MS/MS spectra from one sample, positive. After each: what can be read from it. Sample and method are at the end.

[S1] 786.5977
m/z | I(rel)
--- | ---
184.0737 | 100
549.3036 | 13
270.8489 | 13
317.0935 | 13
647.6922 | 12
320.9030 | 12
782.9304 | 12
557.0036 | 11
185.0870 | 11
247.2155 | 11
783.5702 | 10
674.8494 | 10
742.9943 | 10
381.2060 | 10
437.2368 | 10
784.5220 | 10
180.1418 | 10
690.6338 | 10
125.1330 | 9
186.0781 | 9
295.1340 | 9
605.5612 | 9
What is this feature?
Lipid: PC 36:2 (C44H84NO8P, [M+H]+). RT 7.4 min.
Peaks:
690.6338: C44H84NO4+ (loss of HO4P)
295.1340: C19H19O3+
184.0737: C5H15NO4P+
125.1330: C9H17+

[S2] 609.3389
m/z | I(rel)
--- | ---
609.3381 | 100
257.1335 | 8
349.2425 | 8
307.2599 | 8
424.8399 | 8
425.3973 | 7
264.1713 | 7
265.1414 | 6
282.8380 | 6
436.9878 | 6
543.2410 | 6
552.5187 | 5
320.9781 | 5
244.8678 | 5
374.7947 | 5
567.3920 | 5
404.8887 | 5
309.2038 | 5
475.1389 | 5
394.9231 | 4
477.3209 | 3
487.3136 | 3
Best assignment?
Unknown. RT 7.8 min.

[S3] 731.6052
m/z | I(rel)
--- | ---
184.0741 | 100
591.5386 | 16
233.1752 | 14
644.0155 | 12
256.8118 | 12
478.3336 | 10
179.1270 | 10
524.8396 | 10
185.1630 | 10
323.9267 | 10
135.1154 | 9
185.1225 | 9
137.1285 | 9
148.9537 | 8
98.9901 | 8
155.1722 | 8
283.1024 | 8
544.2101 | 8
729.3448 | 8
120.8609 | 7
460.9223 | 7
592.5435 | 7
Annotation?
sphingomyelin; SM 36:1;O2; C41H83N2O6P; [M+H]+. Sum composition; the individual chains are not resolved. RT 7.9 min.
Peaks:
184.0741: C5H15NO4P+

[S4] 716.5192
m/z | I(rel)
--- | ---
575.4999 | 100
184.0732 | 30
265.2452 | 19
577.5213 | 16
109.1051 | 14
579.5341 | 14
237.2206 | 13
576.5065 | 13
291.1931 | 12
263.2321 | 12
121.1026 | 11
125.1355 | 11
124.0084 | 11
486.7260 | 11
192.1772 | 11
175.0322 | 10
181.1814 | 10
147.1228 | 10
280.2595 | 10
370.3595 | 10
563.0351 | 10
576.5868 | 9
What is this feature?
The ion is C39H75NO8P+. Class: Glycerophospholipids. Confidence 0.95. RT 8.0 min.
Peaks:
579.5341: C37H71O4+
577.5213: C37H69O4+
575.4999: C37H67O4+
291.1931: C18H27O3+
237.2206: C16H29O+
184.0732: C5H15NO4P+
121.1026: C9H13+

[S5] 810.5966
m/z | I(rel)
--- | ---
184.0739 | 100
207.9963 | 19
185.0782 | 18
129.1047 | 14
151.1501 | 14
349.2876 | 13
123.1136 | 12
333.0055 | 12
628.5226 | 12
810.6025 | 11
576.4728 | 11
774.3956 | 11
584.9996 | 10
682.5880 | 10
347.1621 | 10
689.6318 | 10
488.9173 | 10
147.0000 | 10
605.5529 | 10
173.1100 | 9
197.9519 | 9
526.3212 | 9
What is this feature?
Level 3: PC 38:4 | C46H84NO8P | [M+H]+. Sum composition; the individual chains are not resolved. RT 8.1 min.
Peaks:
810.6025: C46H85NO8P+ precursor
682.5880: C41H81NO4P+
605.5529: C39H73O4+
576.4728: C32H67NO5P+
184.0739: C5H15NO4P+

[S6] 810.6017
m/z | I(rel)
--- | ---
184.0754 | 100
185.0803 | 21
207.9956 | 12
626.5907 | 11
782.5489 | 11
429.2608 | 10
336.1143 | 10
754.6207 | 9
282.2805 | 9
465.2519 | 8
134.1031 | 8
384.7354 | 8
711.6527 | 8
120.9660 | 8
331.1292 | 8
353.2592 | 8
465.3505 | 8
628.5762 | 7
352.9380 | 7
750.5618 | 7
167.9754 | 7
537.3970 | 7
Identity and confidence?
phosphatidylcholine; PC 38:4; C46H84NO8P; [M+H]+. RT 8.5 min.
Peaks:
628.5762: C38H79NO3P+
626.5907: C42H76NO2+
465.3505: C28H50O3P+
331.1292: C15H24O6P+
282.2805: C18H36NO+
184.0754: C12H10NO+

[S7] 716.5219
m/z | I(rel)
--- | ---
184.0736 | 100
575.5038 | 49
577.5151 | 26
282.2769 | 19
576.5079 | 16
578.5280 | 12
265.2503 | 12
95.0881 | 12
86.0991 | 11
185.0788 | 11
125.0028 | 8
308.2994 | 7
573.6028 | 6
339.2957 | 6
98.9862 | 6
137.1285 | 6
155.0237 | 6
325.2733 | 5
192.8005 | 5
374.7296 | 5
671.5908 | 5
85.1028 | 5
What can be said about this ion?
The ion is C39H75NO8P+. Confidence 1.00. RT 9.3 min.
Peaks:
575.5038: C37H67O4+
325.2733: C20H37O3+
282.2769: C18H36NO+
184.0736: C5H15NO4P+

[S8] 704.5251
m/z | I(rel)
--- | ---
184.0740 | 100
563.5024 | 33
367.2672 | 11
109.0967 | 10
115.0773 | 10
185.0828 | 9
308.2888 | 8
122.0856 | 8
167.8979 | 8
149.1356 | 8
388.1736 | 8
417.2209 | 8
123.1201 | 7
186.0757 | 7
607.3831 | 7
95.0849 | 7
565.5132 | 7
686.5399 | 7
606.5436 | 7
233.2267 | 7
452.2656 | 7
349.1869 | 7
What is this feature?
The ion is C38H75NO8P+. Confidence 0.92. RT 9.5 min.
Peaks:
606.5436: C38H72NO4+ (loss of H3PO4)
563.5024: C36H67O4+
233.2267: C17H29+
184.0740: C5H15NO4P+
95.0849: C7H11+

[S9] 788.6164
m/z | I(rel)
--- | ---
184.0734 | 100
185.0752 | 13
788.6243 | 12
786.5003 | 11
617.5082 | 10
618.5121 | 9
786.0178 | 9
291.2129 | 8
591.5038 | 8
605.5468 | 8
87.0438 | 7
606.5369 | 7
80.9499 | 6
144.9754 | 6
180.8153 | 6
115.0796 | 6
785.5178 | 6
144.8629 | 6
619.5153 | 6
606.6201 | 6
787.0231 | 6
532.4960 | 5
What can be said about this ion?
Lipid: PC 36:1 (C44H86NO8P, [M+H]+). RT 10.5 min.
Peaks:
788.6243: C44H87NO8P+ precursor
606.6201: C40H80NO2+
532.4960: C31H66NO5+
291.2129: C22H27+
184.0734: C5H15NO4P+
87.0438: C4H7O2+

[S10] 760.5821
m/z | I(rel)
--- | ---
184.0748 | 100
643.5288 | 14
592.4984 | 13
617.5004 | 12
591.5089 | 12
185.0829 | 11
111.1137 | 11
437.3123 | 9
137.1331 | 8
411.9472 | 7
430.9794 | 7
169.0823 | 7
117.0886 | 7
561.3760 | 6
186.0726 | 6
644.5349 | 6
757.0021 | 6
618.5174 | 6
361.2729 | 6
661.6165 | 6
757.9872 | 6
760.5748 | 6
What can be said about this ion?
Level 3: PC 34:1 | C42H82NO8P | [M+H]+. RT 10.6 min.
Peaks:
643.5288: C41H71O5+
618.5174: C35H73NO5P+
361.2729: C23H37O3+
137.1331: C10H17+

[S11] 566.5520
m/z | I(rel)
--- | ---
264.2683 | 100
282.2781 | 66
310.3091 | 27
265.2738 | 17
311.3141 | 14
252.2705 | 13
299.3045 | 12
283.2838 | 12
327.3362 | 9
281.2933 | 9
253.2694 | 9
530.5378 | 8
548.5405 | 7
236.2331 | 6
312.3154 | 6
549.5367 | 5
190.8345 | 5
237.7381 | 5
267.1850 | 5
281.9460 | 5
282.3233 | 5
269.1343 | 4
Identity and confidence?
Lipid: Cer 18:1;O2/18:0 (C36H71NO3, [M+H]+). Double-bond positions are not determined. RT 11.0 min.
Peaks:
548.5405: C36H70NO2+ (loss of H2O)
310.3091: C20H40NO+
282.2781: C18H36NO+
264.2683: C18H34N+
252.2705: C17H34N+

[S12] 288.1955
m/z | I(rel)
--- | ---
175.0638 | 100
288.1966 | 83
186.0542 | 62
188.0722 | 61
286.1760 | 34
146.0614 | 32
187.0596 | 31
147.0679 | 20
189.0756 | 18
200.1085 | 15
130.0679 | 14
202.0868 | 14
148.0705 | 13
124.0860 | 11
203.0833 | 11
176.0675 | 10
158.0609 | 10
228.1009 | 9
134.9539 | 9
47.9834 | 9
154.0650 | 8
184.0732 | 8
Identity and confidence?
The ion is C18H26NO2+. Class: Quinolines and derivatives. Confidence 1.00. RT 11.6 min.
Peaks:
288.1966: C18H26NO2+ precursor
202.0868: C12H12NO2+ (loss of C6H14)
200.1085: C13H14NO+ (loss of C5H12O)
188.0722: C11H10NO2+
158.0609: C10H8NO+
154.0650: C11H8N+
146.0614: C9H8NO+

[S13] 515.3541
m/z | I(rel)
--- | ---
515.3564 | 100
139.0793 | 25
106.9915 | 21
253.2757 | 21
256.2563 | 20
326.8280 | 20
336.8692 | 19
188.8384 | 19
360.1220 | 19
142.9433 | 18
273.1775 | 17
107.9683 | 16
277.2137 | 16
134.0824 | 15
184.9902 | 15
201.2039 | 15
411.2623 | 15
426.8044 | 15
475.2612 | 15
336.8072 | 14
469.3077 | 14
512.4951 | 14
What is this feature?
Unassigned. RT 12.1 min.

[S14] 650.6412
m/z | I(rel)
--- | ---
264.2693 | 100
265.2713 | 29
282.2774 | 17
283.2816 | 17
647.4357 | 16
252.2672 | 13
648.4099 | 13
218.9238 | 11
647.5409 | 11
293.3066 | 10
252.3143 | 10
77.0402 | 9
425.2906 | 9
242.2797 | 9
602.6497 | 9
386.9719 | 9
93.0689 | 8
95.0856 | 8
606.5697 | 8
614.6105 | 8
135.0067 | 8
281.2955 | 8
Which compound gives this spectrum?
Level 3: Cer 18:1;O2/24:0 | C42H83NO3 | [M+H]+. RT 12.7 min.
Peaks:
282.2774: C18H36NO+
264.2693: C18H34N+
252.2672: C17H34N+
95.0856: C7H11+
93.0689: C7H9+

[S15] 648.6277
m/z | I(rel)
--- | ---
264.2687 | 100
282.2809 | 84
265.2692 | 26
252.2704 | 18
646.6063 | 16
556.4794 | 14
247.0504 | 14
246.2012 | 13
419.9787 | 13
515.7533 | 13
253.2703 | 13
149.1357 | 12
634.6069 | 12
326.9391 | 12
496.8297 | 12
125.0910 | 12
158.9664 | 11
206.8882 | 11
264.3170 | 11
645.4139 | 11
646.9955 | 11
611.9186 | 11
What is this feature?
Cer 18:1;O2/24:1, C42H81NO3, [M+H]+; ceramide by its class-specific fragments. RT 12.8 min.
Peaks:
282.2809: C18H36NO+
264.2687: C18H34N+
252.2704: C17H34N+

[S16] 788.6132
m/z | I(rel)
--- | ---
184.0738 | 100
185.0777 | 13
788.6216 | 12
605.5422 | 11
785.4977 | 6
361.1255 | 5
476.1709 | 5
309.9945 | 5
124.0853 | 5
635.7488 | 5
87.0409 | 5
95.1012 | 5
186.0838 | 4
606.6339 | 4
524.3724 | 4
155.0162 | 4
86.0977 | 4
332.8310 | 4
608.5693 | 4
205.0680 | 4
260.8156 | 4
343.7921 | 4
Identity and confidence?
Lipid: PC 36:1 (C44H86NO8P, [M+H]+). Sum composition; the individual chains are not resolved. RT 13.2 min.
Peaks:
788.6216: C44H87NO8P+ precursor
524.3724: C26H55NO7P+
184.0738: C5H15NO4P+
86.0977: C5H12N+

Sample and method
Instrument: maXis
Preparation in this study: Isolates cultured in artificial sputum medium in multiwell plates, extracted and analysed by LC-MS/MS on a maXis qTOF.
Run type: pooled QC
Data set: CF Strains ASM Media
Repository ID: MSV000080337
